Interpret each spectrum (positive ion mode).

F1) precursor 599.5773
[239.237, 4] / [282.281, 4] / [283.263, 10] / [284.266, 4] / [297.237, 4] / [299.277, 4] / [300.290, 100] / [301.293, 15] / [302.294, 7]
Peaks explained: 300.290 C18H38NO2+, 283.263 C18H35O2+, 282.281 C18H36NO+, 239.237 C16H31O+. The ion is C36H75N2O4+. (p = 1.00). Eluted at 645 s.

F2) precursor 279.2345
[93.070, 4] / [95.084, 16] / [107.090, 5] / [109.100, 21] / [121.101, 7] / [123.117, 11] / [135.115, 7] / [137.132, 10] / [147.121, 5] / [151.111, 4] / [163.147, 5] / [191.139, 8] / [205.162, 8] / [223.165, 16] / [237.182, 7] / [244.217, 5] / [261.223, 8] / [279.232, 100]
Fragments: 123.117 C9H15+, 109.100 C8H13+, 95.084 C7H11+. The ion is C18H31O2+. (p = 1.00). Eluted at 671 s.

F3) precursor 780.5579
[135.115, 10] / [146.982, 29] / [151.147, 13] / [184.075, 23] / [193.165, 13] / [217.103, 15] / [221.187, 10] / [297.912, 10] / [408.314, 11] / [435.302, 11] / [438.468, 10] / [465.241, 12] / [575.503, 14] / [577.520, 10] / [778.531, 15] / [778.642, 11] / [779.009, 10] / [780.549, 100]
Lipid PC 34:2 (C42H80NO8P, [M+Na]+); chains and positions are not fixed. Another ion of the same compound would help confirm this. (p = 0.90). Eluted at 784 s.

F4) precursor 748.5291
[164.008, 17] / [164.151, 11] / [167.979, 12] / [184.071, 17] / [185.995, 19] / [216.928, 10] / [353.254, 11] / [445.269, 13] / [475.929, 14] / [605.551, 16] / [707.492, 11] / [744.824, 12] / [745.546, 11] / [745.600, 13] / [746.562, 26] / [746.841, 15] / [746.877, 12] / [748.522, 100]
Fragment formulas: 605.551 C39H73O4+, 185.995 C6H5NO4P+, 184.071 C5H15NO4P+. The ion is best explained as C43H75NO7P+. Eluted at 818 s.

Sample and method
Source given for the study: mixed oral bacterial isolates
Mass spectrometer: maXis
Sample: material: biofilm extract
Title: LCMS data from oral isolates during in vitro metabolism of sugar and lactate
